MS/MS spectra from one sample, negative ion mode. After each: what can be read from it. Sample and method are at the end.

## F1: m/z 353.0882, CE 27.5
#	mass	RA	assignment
1	59.014	3	C2H3O2-
2	85.030	8	C4H5O2-
3	191.056	100	C7H11O6-
4	192.060	4
Assignment: Level 2: Chlorogenic Acid | C16H18O9 | [M-H]- | O=C(C=Cc1ccc(O)c(O)c1)OC1CC(O)(C(=O)O)CC(O)C1O The isomer 1-Caffeoylquinic acid (O=C(C=Cc1ccc(O)c(O)c1)OC1(C(=O)O)CC(O)C(O)C(O)C1) fits about as well. Belongs to Organooxygen compounds.

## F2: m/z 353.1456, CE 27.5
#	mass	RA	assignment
1	59.014	100	C2H3O2-
2	61.988	12
3	99.926	5
4	117.035	4
5	153.019	5	C7H5O4-
6	177.019	4
7	191.056	5	C7H11O6-
8	268.906	5
Assignment: Ion formula C14H25O10-; adduct and structure open. Confidence 0.99.

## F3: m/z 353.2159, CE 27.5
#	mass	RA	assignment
1	96.960	2
2	183.012	7	C8H7O3S-
3	184.019	2
4	197.028	33	C9H9O3S-
5	198.035	7	C9H10O3S-•
6	211.044	2	C10H11O3S-
7	230.025	1
8	353.216	100	C20H33O3S- (precursor)
Assignment: Likely formula C20H34O3S ([M-H]-, ion C20H33O3S-). Likely class: Benzene and substituted derivatives. Confidence 0.97.

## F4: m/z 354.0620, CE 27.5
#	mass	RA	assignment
1	65.003	7	C4HO-
2	96.009	7	C4H2NO2-
3	136.004	58
4	163.999	42
5	178.015	14
6	206.009	5
7	224.072	5	C14H10NO2-
8	226.051	5	C13H8NO3-
9	227.072	11
10	240.067	9	C14H10NO3-
11	268.062	100	C15H10NO4- (loss of C3H2O3)
12	269.068	8
13	282.078	7	C16H12NO4- (loss of C2O3)
14	310.073	40	C17H12NO5- (loss of CO2)
Assignment: Likely formula C18H13NO7 ([M-H]-, ion C18H12NO7-). Confidence 0.94.

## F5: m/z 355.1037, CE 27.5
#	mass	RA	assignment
1	59.014	48	C2H3O2-
2	71.014	35	C3H3O2-
3	75.009	17	C2H3O3-
4	85.030	67	C4H5O2-
5	87.009	16	C3H3O3-
6	95.014	22	C5H3O2-
7	99.009	28	C4H3O3-
8	113.025	100	C5H5O3-
9	135.045	20	C8H7O2-
10	146.038	53	C9H6O2-•
11	161.061	17	C10H9O2-
12	164.048	36	C9H8O3-•
13	179.036	16	C9H7O4-
14	179.072	51	C10H11O3-
Assignment: Likely formula C16H20O9 ([M-H]-, ion C16H19O9-). Likely class: Organooxygen compounds. Confidence 0.93.

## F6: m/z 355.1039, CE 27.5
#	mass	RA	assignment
1	59.014	28	C2H3O2-
2	71.014	11	C3H3O2-
3	117.035	10	C8H5O-
4	134.038	30	C8H6O2-•
5	135.046	10	C8H7O2-
6	136.017	100	C7H4O3-•
7	151.040	100	C8H7O3-
8	160.017	55
9	175.040	76	C10H7O3-
10	176.047	11	C10H8O3-•
11	191.072	10	C11H11O3-
12	193.051	31	C10H9O4-
13	235.061	14	C12H11O5-
14	295.083	18	C14H15O7- (loss of C2H4O2)
Assignment: Ion formula C16H19O9-; adduct and structure open. Confidence 1.00.

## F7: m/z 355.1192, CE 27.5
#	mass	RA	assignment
1	119.050	100	C8H7O-
2	120.054	5
3	137.061	6	C8H9O2-
4	163.077	4	C10H11O2-
5	165.056	17
6	191.072	4	C11H11O3-
7	207.067	3
8	235.061	17	C12H11O5-
9	355.119	11	C20H19O6- (precursor)
Assignment: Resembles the [M-H]- spectrum of Isobavachromene (CC1(C)C=Cc2c(ccc(C(=O)C=Cc3ccc(O)cc3)c2O)O1, m/z 321.1132); the precursor differs by +H2O2. 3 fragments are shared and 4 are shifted. Ion C20H19O6-, neutral C20H20O6. The scaffold is a hypothesis.

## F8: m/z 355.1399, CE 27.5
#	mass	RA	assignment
1	59.014	100	C2H3O2-
2	71.014	49	C3H3O2-
3	85.029	9	C4H5O2-
4	89.025	58	C3H5O3-
5	95.014	4
6	101.024	23	C4H5O3-
7	113.025	18	C5H5O3-
8	119.035	24	C4H7O4-
9	175.077	49	C11H11O2-
10	176.080	3
11	179.056	4	C6H11O6-
Assignment: Likely formula C17H24O8 ([M-H]-, ion C17H23O8-). Confidence 0.99.
Chance of each structure for C17H24O8 [M-H]-: Benzenepentanoic acid, beta-(hexopyranosyloxy)-, O=C(O)CC(CCc1ccccc1)OC1OC(CO)C(O)C(O)C1O (13%) | not listed (87%)

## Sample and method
Organism listed for the study: Scutellaria barbata
MS platform: Q Exactive
Study: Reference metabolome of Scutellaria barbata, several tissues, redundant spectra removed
